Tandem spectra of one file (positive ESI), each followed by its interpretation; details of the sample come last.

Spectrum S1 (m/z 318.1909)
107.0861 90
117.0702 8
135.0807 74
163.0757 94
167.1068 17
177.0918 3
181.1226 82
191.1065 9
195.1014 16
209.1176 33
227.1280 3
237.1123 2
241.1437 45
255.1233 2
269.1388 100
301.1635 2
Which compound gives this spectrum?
Assigned ions: 269.1388 C14H21O5+, 163.0757 C10H11O2+, 107.0861 C8H11+. The ion is C15H28NO6+. RT = 223 s

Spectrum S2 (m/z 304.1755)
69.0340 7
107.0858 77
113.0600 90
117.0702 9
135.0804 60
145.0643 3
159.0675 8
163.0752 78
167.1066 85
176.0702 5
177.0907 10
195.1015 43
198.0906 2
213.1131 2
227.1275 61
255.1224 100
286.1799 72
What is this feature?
Main product ions: 255.1224 C13H19O5+, 167.1066 C10H15O2+, 163.0752 C10H11O2+, 113.0600 C6H9O2+. C14H26NO6+; most likely C14H22O6 as [M+NH4]+. No structure assigned. RT = 201 s

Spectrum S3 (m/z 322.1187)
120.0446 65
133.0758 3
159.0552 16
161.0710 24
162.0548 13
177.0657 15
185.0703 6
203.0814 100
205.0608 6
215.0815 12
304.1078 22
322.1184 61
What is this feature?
Peaks explained: 203.0814 C11H11N2O2+, 120.0446 C7H6NO+. C18H16N3O3+; most likely C18H15N3O3 as [M+H]+. No structure assigned. RT = 167 s

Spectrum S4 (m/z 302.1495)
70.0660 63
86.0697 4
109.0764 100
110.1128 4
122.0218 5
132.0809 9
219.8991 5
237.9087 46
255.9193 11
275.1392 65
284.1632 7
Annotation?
C16H20N3O3+; most likely C16H19N3O3 as [M+H]+. No structure assigned. Class: Carboxylic acids and derivatives. This ion alone may not settle the call. RT = 151 s

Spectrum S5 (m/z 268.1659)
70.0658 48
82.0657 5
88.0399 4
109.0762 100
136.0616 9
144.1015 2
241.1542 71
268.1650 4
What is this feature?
Main product ions: 241.1542 C12H21N2O3+, 109.0762 C6H9N2+, 70.0658 C4H8N+. C13H22N3O3+; most likely C13H21N3O3 as [M+H]+. No structure assigned. RT = 145 s.
Possible structures for C13H21N3O3 [M+H]+ (probability): 0.13 CC(C)CC(NC(=O)C1CCCN1CC#N)C(=O)O (in silico) | 0.87 other

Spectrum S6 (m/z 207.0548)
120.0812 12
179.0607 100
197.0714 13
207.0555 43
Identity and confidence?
Best structure, with high confidence: phenazine-1-carboxylic acid, O=C(O)c1cccc2nc3ccccc3nc12 (C13H8N2O2, [M+H-H2O]+). RT = 162 s.
Possible structures for C13H8N2O2 [M+H-H2O]+ (probability): 0.94 phenazine-1-carboxylic acid, O=C(O)c1cccc2nc3ccccc3nc12 | 0.06 other

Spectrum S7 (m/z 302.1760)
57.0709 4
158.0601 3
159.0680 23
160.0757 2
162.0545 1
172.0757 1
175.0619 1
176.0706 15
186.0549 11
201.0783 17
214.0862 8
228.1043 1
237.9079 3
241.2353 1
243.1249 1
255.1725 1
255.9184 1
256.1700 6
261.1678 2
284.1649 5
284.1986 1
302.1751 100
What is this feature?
Main product ions: 284.1649 C18H22NO2+, 256.1700 C17H22NO+, 214.0862 C13H12NO2+, 186.0549 C11H8NO2+, 176.0706 C10H10NO2+, 57.0709 C4H9+. C18H24NO3+; most likely C18H23NO3 as [M+H]+. No structure assigned. RT = 207 s

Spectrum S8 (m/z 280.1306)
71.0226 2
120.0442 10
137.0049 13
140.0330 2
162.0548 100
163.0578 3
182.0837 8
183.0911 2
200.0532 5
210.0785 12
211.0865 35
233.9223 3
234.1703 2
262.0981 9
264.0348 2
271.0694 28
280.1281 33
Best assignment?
Unknown. RT = 185 s

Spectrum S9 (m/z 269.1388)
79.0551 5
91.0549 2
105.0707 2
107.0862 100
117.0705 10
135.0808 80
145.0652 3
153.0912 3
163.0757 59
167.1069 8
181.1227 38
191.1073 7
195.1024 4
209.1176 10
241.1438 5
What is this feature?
Assigned ions: 163.0757 C10H11O2+, 135.0808 C9H11O+, 107.0862 C8H11+. The ion is C14H21O5+. RT = 220 s

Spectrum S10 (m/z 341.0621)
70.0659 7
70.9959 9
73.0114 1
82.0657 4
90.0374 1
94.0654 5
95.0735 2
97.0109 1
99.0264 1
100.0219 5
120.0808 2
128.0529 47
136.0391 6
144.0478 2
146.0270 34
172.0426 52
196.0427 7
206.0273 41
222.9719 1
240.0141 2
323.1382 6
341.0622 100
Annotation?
Main product ions: 206.0273 C10H8NO2S+, 172.0426 C7H10NO2S+, 128.0529 C6H10NS+. C14H17N2O4S2+; most likely C14H16N2O4S2 as [M+H]+. No structure assigned. RT = 151 s

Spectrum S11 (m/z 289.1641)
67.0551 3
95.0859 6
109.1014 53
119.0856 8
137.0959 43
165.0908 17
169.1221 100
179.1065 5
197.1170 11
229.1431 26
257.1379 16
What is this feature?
Fragment formulas: 229.1431 C12H21O4+, 169.1221 C10H17O2+, 137.0959 C9H13O+, 109.1014 C8H13+. C14H25O6+; most likely C14H24O6 as [M+H]+. No structure assigned. Class: Fatty Acyls. RT = 202 s

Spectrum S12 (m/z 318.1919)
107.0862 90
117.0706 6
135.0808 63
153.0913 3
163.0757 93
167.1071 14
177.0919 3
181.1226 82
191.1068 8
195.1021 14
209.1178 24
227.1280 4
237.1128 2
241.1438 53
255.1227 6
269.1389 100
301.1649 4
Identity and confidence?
Fragments: 269.1389 C14H21O5+, 241.1438 C13H21O4+, 181.1226 C11H17O2+, 163.0757 C10H11O2+, 135.0808 C9H11O+, 107.0862 C8H11+. C15H28NO6+; most likely C15H24O6 as [M+NH4]+. No structure assigned. RT = 220 s

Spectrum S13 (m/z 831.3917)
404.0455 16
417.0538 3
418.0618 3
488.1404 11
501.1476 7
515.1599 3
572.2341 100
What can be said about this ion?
No annotation. RT = 210 s

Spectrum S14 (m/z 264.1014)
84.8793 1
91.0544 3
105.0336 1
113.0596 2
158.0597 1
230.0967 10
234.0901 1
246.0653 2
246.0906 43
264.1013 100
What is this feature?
The ion is C17H14NO2+. RT = 157 s

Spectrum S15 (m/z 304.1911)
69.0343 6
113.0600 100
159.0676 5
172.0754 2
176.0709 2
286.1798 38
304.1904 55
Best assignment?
Assigned ions: 286.1798 C18H24NO2+, 113.0600 C6H9O2+. The ion is C18H26NO3+. RT = 195 s

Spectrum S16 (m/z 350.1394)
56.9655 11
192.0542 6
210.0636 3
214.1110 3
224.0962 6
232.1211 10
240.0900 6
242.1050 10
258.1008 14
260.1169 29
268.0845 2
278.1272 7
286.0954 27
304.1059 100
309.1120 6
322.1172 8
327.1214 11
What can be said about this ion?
Not annotated. RT = 174 s

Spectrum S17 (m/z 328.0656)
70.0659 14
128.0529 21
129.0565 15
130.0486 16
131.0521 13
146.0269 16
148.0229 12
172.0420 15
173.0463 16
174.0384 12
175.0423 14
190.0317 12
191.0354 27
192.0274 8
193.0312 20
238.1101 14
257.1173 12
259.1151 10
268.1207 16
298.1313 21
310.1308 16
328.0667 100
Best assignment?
Unknown. RT = 191 s

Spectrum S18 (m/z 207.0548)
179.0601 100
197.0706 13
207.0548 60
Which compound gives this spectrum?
Best structure, with high confidence: phenazine-1-carboxylic acid, O=C(O)c1cccc2nc3ccccc3nc12 (C13H8N2O2, [M+H-H2O]+). RT = 160 s.
Possible structures for C13H8N2O2 [M+H-H2O]+ (probability): 0.94 phenazine-1-carboxylic acid, O=C(O)c1cccc2nc3ccccc3nc12 | 0.06 other

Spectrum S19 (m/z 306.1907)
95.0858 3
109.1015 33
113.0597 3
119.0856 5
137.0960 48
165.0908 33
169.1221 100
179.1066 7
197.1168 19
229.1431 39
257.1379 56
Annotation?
Peaks explained: 257.1379 C13H21O5+, 229.1431 C12H21O4+, 169.1221 C10H17O2+, 137.0960 C9H13O+. The ion is C14H28NO6+. RT = 205 s

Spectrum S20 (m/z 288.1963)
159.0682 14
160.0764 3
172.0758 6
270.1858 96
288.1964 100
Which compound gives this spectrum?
Fragment formulas: 270.1858 C18H24NO+, 172.0758 C11H10NO+. The ion is C18H26NO2+. RT = 188 s

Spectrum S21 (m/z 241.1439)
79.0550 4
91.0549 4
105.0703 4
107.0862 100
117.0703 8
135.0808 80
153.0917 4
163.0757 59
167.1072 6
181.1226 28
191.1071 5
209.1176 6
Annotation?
Fragments: 181.1226 C11H17O2+, 163.0757 C10H11O2+, 135.0808 C9H11O+, 107.0862 C8H11+. C13H21O4+; most likely C13H20O4 as [M+H]+. No structure assigned. RT = 221 s

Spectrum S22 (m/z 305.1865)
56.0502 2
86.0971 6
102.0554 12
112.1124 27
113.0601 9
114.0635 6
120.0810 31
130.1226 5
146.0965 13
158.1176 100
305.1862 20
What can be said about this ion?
Fragments: 158.1176 C8H16NO2+, 146.0965 C10H12N+, 120.0810 C8H10N+, 113.0601 C6H9O2+, 112.1124 C7H14N+, 102.0554 C4H8NO2+. The ion is C17H25N2O3+. RT = 147 s.
Possible structures for C17H24N2O3 [M+H]+ (probability): 0.07 CC(C)CC(NC(C)C(=O)N1CCc2ccccc21)C(=O)O (in silico) | 0.07 Ethylaminobenzylmethylcarbonyl group, CCCCC(C(=O)O)N1CCNC(Cc2ccccc2)C1=O | 0.86 other

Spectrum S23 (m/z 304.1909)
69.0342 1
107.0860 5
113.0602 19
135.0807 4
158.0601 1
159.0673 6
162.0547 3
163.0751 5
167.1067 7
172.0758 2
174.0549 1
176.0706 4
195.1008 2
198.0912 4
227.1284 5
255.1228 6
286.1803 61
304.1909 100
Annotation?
Tentative composition C18H26NO3+. RT = 200 s

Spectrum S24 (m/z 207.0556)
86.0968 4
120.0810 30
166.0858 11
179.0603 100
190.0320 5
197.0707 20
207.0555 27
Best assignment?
Best structure, with high confidence: phenazine-1-carboxylic acid, O=C(O)c1cccc2nc3ccccc3nc12 (C13H8N2O2, [M+H-H2O]+). RT = 164 s.
Possible structures for C13H8N2O2 [M+H-H2O]+ (probability): 0.93 phenazine-1-carboxylic acid, O=C(O)c1cccc2nc3ccccc3nc12 | 0.07 other

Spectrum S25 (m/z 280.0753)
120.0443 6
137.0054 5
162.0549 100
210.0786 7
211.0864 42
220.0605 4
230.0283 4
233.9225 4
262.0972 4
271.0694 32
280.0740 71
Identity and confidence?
No confident match or formula. RT = 185 s

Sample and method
Organism: Pseudomonas aeruginosa
Instrument: Q Exactive Focus
Preparation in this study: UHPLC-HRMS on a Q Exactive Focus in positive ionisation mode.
Strain: PA14
Method: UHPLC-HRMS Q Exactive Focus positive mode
Genotype: wild type
Title: PA M1 PA14 dataset workshop material
Keywords: workshop, pseudomonas aeruginosa
